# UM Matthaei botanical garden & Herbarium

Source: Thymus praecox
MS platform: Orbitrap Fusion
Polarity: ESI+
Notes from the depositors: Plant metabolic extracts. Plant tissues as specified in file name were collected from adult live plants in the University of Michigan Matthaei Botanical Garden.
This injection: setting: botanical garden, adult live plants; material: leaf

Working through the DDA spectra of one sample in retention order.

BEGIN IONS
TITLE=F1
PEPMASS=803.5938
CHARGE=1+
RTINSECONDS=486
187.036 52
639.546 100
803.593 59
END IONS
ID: Unknown.

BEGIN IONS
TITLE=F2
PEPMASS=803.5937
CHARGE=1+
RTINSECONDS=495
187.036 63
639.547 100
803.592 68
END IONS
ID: Unassigned.

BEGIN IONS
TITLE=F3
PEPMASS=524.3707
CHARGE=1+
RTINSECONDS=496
86.097 6 C5H12N+
104.107 82 C5H14NO+
184.073 100 C5H15NO4P+
506.360 11 C26H53NO6P+ loss of H2O
524.369 32 precursor
END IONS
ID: LPC 18:0, C26H54NO7P, [M+H]+; lysophosphatidylcholine by its class-specific fragments. Branching and the place of the chain on the backbone are not determined.

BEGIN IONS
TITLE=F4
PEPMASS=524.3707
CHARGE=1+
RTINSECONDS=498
86.097 7 C5H12N+
104.107 80 C5H14NO+
184.073 100 C5H15NO4P+
506.360 11 C26H53NO6P+ loss of H2O
524.369 33 precursor
END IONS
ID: Level 3: LPC 18:0 | C26H54NO7P | [M+H]+. The spectrum gives chain length, not branching or attachment site.

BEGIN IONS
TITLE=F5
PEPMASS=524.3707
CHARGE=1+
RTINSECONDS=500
86.097 7 C5H12N+
104.107 82 C5H14NO+
184.073 100 C5H15NO4P+
506.360 12
524.370 33 precursor
END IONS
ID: Lipid: LPC 18:0 (C26H54NO7P, [M+H]+).

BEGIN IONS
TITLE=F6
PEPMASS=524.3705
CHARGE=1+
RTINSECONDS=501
86.097 6 C5H12N+
104.107 79 C5H14NO+
184.073 100 C5H15NO4P+
506.360 11 C26H53NO6P+ loss of H2O
524.370 32 precursor
END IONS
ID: Lipid: LPC 18:0 (C26H54NO7P, [M+H]+). Branching and the place of the chain on the backbone are not determined.

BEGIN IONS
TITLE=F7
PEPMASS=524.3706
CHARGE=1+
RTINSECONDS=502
86.097 6 C5H12N+
104.107 80 C5H14NO+
184.073 100 C5H15NO4P+
506.360 11 C26H53NO6P+ loss of H2O
524.370 33 precursor
END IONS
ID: lysophosphatidylcholine; LPC 18:0; C26H54NO7P; [M+H]+.

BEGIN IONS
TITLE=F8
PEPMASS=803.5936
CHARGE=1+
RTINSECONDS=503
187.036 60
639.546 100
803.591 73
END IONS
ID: Unknown.

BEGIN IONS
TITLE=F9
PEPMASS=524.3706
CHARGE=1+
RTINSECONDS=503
86.097 6 C5H12N+
104.107 81 C5H14NO+
184.073 100 C5H15NO4P+
506.360 11 C26H53NO6P+ loss of H2O
524.370 32 precursor
END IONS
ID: [M+H]+ of LPC 18:0, C26H54NO7P (rule-based lipid annotation). Branching and the place of the chain on the backbone are not determined.

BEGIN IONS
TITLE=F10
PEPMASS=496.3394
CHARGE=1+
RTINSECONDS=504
86.097 6 C5H12N+
104.107 82 C5H14NO+
184.073 100 C5H15NO4P+
478.329 11 C24H49NO6P+ loss of H2O
496.339 34 precursor
END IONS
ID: Level 3: LPC 16:0 | C24H50NO7P | [M+H]+. Branching and the place of the chain on the backbone are not determined.

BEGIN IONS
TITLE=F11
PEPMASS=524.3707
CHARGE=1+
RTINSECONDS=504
86.097 7 C5H12N+
104.107 79 C5H14NO+
184.073 100 C5H15NO4P+
506.360 11 C26H53NO6P+ loss of H2O
524.370 32 precursor
END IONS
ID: Level 3: LPC 18:0 | C26H54NO7P | [M+H]+.

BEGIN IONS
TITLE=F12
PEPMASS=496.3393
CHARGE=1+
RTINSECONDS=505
86.097 6 C5H12N+
104.107 81 C5H14NO+
184.073 100 C5H15NO4P+
478.329 12 C24H49NO6P+ loss of H2O
496.339 33 precursor
END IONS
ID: lysophosphatidylcholine; LPC 16:0; C24H50NO7P; [M+H]+. The spectrum gives chain length, not branching or attachment site.

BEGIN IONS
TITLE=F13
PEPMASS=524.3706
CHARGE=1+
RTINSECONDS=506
86.097 6 C5H12N+
104.107 84 C5H14NO+
184.073 100 C5H15NO4P+
506.360 10 C26H53NO6P+ loss of H2O
524.370 35 precursor
END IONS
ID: Fragments are those of a lysophosphatidylcholine. Mass fits LPC 18:0, C26H54NO7P, as [M+H]+.

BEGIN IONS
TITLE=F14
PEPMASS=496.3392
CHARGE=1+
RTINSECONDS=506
86.097 7 C5H12N+
104.107 87 C5H14NO+
184.073 100 C5H15NO4P+
478.329 12 C24H49NO6P+ loss of H2O
496.339 35 precursor
END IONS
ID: LPC 16:0, C24H50NO7P, [M+H]+; lysophosphatidylcholine by its class-specific fragments.

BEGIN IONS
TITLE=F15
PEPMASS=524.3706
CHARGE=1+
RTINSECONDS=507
86.097 7 C5H12N+
104.107 85 C5H14NO+
184.073 100 C5H15NO4P+
506.360 11 C26H53NO6P+ loss of H2O
524.370 33 precursor
END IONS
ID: lysophosphatidylcholine; LPC 18:0; C26H54NO7P; [M+H]+.

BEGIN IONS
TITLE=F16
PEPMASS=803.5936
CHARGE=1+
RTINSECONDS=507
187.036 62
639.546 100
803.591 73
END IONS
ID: No confident match or formula.

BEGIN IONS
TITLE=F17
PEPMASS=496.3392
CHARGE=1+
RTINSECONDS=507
86.097 8 C5H12N+
104.107 80 C5H14NO+
184.073 100 C5H15NO4P+
478.329 12 C24H49NO6P+ loss of H2O
496.339 35 precursor
END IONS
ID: LPC 16:0, C24H50NO7P, [M+H]+; lysophosphatidylcholine by its class-specific fragments.

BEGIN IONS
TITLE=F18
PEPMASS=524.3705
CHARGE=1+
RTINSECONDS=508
86.097 7 C5H12N+
104.107 83 C5H14NO+
184.073 100 C5H15NO4P+
506.360 13 C26H53NO6P+ loss of H2O
524.370 37 precursor
END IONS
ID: Fragments are those of a lysophosphatidylcholine. Mass fits LPC 18:0, C26H54NO7P, as [M+H]+. The spectrum gives chain length, not branching or attachment site.

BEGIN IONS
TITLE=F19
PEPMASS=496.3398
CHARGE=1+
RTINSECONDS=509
86.097 6 C5H12N+
104.107 77 C5H14NO+
184.073 100 C5H15NO4P+
478.329 11 C24H49NO6P+ loss of H2O
496.339 35 precursor
END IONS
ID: Level 3: LPC 16:0 | C24H50NO7P | [M+H]+.

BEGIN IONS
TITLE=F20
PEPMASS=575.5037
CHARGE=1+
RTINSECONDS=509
55.055 4 C4H7+
57.071 22 C4H9+
67.055 20 C5H7+
69.070 12 C5H9+
71.086 24 C5H11+
79.055 4 C6H7+
81.070 34 C6H9+
83.086 18 C6H11+
85.102 14 C6H13+
93.070 7 C7H9+
95.086 41 C7H11+
97.101 11 C7H13+
107.086 6 C8H11+
109.101 22 C8H13+
111.117 3 C8H15+
119.085 3 C9H11+
121.101 7 C9H13+
123.117 14 C9H15+
133.101 4 C10H13+
135.117 5 C10H15+
137.132 8 C10H17+
147.117 4 C11H15+
149.132 4 C11H17+
163.147 3
175.148 3 C13H19+
239.237 13 C16H31O+
263.236 8
575.502 100 precursor
END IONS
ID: Ion C37H67O4+, likely [M+H-H2O]+ of C37H68O5; structure open. Class: Glycerolipids. Estimated probability 0.95.

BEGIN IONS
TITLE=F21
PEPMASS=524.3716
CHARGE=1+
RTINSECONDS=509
86.097 6 C5H12N+
104.107 81 C5H14NO+
184.073 100 C5H15NO4P+
506.360 12 C26H53NO6P+ loss of H2O
524.370 33 precursor
END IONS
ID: LPC 18:0, C26H54NO7P, [M+H]+; lysophosphatidylcholine by its class-specific fragments.

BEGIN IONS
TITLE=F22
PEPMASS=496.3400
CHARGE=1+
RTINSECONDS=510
86.097 6 C5H12N+
104.107 83 C5H14NO+
184.073 100 C5H15NO4P+
478.329 11 C24H49NO6P+ loss of H2O
496.339 35 precursor
END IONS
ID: Fragments are those of a lysophosphatidylcholine. Mass fits LPC 16:0, C24H50NO7P, as [M+H]+.
